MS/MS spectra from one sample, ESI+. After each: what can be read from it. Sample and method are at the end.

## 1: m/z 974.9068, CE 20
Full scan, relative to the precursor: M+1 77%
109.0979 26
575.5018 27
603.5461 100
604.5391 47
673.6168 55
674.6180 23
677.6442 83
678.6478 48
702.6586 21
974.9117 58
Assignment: The ion is C62H120NO6+. (p = 0.96). Retention 662 s.

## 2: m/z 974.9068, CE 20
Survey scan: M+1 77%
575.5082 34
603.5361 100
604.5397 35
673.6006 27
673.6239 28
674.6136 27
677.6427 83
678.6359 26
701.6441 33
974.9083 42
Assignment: The ion is C62H120NO6+. (p = 0.99). Retention 662 s.

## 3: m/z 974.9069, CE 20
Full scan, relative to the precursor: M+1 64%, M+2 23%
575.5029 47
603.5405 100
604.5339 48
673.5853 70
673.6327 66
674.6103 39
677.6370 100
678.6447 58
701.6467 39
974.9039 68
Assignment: Level 4: C62H120NO6+. Retention 662 s.

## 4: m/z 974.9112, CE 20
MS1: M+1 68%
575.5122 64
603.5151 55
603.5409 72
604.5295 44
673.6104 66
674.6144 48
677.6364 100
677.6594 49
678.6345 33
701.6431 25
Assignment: The ion is C62H120NO6+. Class: Glycerolipids. (p = 0.95). Retention 663 s.

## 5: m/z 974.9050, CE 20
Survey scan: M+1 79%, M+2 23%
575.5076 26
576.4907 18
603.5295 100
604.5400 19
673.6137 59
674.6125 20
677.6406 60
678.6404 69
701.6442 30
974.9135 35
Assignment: The ion is C62H120NO6+. Class: Glycerolipids. (p = 0.96). Retention 663 s.

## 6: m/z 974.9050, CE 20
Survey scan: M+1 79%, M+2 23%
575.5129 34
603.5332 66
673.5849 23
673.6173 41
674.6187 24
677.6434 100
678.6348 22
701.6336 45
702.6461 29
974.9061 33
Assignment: The ion is C62H120NO6+. (p = 0.96). Retention 663 s.

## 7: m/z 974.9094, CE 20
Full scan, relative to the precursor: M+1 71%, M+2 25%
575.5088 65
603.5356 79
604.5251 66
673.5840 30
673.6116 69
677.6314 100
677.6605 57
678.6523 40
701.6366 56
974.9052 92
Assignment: Formula only (level 4): ion C62H120NO6+; adduct uncertain. Retention 664 s.

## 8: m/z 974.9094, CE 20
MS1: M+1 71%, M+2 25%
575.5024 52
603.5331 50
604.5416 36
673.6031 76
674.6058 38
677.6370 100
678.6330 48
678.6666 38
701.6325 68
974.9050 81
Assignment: The ion is best explained as C62H120NO6+. Retention 664 s.

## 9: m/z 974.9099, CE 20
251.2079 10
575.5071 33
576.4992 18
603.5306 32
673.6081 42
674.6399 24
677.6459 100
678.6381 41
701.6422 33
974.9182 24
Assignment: The ion is C62H120NO6+. (p = 0.96). Retention 666 s.

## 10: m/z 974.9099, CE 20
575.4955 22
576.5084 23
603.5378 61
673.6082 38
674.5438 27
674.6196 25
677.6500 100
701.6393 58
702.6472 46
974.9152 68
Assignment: The ion is C62H120NO6+. (p = 0.99). Retention 666 s.

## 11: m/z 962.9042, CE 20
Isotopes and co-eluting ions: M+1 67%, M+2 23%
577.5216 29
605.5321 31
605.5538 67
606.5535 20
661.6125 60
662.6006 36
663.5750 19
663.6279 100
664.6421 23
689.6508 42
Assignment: Lipid: TG 58:1 (C61H116O6, [M+NH4]+). Retention 668 s.

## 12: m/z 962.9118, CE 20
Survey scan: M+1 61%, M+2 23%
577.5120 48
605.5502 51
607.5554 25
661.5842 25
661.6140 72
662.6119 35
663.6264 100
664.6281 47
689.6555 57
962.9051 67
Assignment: The ion is best explained as C61H120NO6+. Retention 669 s.

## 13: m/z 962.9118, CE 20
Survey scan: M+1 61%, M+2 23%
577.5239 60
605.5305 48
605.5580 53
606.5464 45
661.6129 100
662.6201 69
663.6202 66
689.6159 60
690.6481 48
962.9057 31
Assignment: The ion is C61H120NO6+. (p = 1.00). Retention 669 s.

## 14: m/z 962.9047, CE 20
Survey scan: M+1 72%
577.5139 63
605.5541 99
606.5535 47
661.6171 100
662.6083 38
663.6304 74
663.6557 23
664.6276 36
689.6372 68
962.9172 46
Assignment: The ion is C61H120NO6+. (p = 1.00). Retention 669 s.

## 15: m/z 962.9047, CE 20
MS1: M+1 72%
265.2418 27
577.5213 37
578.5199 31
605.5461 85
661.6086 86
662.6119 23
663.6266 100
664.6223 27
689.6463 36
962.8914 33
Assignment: The ion is C61H120NO6+. Class: Glycerolipids. (p = 1.00). Retention 669 s.

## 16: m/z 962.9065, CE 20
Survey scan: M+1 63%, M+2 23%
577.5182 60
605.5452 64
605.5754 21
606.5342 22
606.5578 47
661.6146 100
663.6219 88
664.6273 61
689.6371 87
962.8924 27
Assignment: The ion is C61H120NO6+. (p = 1.00). Retention 670 s.

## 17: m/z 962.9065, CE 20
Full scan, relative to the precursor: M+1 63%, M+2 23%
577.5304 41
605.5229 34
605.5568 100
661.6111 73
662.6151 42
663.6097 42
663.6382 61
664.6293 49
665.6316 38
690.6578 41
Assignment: The ion is C61H120NO6+. (p = 0.95). Retention 670 s.

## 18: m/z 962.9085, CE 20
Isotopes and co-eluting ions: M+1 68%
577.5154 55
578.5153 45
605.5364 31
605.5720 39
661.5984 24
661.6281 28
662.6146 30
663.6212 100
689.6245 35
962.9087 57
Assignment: The ion is C61H120NO6+. (p = 0.94). Retention 670 s.

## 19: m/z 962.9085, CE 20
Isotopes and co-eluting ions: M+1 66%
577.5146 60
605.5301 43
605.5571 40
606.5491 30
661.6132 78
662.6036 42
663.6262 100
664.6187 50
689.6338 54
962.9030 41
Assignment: The ion is C61H120NO6+. (p = 0.96). Retention 671 s.

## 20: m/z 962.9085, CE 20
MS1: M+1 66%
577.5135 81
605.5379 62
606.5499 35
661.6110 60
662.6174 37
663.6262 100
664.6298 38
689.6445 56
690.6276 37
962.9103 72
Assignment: The ion is C61H120NO6+. Class: Glycerolipids. (p = 1.00). Retention 671 s.

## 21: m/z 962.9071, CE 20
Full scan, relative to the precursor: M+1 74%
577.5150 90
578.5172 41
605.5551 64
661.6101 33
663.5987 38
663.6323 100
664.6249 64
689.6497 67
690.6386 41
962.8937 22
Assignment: The ion is C61H120NO6+. (p = 0.99). Retention 672 s.

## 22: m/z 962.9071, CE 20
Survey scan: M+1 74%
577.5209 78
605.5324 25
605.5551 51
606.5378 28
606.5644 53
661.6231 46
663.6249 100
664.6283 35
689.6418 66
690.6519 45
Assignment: The ion is C61H120NO6+. (p = 0.97). Retention 672 s.

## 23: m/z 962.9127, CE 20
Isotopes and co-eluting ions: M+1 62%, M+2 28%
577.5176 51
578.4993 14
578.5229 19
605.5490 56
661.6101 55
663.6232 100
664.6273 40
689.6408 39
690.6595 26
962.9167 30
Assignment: The ion is C61H120NO6+. (p = 1.00). Retention 672 s.

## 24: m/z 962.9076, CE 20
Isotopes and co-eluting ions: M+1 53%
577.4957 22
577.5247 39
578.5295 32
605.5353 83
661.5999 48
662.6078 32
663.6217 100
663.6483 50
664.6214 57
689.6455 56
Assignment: The ion is C61H120NO6+. Class: Glycerolipids. (p = 0.93). Retention 673 s.

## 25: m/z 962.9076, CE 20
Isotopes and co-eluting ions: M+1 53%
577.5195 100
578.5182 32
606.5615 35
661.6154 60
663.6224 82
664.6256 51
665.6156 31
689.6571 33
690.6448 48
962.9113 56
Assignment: The ion is C61H120NO6+. (p = 1.00). Retention 673 s.

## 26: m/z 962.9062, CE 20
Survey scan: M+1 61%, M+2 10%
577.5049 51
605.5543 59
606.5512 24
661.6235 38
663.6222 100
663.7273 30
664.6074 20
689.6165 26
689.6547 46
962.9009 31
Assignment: The ion is C61H120NO6+. Class: Glycerolipids. (p = 0.97). Retention 673 s.

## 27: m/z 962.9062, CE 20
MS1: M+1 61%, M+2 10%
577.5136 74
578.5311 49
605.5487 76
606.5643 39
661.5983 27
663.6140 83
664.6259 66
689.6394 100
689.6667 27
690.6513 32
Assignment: The ion is C61H120NO6+. (p = 0.96). Retention 673 s.

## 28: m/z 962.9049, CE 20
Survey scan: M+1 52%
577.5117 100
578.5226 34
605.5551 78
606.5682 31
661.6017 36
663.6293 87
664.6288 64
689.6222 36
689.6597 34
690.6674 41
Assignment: The ion is C61H120NO6+. Class: Glycerolipids. (p = 0.99). Retention 674 s.

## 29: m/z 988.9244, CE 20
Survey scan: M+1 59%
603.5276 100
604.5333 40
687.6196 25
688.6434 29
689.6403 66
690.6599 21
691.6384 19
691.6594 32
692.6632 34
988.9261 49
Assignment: The ion is C63H122NO6+. (p = 0.99). Retention 675 s.

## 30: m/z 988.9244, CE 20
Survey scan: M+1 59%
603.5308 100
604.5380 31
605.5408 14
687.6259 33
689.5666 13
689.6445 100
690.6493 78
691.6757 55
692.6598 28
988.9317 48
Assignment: The ion is C63H122NO6+. (p = 0.97). Retention 675 s.

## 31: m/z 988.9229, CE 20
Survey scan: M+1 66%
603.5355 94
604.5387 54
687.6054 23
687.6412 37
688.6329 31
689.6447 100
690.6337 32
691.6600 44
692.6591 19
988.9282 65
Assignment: The ion is C63H122NO6+. (p = 0.97). Retention 676 s.

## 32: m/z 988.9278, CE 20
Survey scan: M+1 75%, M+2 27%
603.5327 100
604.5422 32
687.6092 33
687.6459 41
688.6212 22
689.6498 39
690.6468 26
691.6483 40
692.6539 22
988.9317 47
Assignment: The ion is C63H122NO6+. (p = 0.91). Retention 676 s.

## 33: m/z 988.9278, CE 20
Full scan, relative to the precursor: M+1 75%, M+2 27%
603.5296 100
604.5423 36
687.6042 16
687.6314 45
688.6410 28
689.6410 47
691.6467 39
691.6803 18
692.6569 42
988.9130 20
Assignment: The ion is C63H122NO6+. (p = 0.98). Retention 676 s.

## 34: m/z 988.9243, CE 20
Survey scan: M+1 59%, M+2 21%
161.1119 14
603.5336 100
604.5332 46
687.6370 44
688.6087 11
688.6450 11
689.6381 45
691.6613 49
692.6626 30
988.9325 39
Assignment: The ion is C63H122NO6+. Class: Glycerolipids. (p = 1.00). Retention 677 s.

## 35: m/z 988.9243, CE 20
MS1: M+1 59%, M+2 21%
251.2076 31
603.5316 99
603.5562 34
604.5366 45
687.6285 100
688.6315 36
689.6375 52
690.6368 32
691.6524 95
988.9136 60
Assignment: The ion is C63H122NO6+. (p = 1.00). Retention 677 s.

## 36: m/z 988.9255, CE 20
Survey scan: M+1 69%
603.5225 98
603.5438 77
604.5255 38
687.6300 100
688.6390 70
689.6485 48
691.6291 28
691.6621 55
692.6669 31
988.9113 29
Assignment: The ion is C63H122NO6+. (p = 1.00). Retention 677 s.

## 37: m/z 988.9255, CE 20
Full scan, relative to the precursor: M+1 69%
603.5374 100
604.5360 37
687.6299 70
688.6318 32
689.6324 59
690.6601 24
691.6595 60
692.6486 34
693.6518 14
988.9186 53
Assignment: Level 4: C63H122NO6+. Retention 677 s.

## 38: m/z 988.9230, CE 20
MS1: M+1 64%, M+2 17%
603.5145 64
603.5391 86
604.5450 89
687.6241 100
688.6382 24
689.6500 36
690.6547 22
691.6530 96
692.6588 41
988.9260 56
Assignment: The ion is C63H122NO6+. (p = 1.00). Retention 678 s.

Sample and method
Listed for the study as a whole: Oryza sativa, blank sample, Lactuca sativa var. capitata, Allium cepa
Acquired on: Waters Xevo G2 Q-Tof
Sample: biomaterial provider: National BioResource Project; tissue: seed; organism: Glycine soja; strain: B01167
Data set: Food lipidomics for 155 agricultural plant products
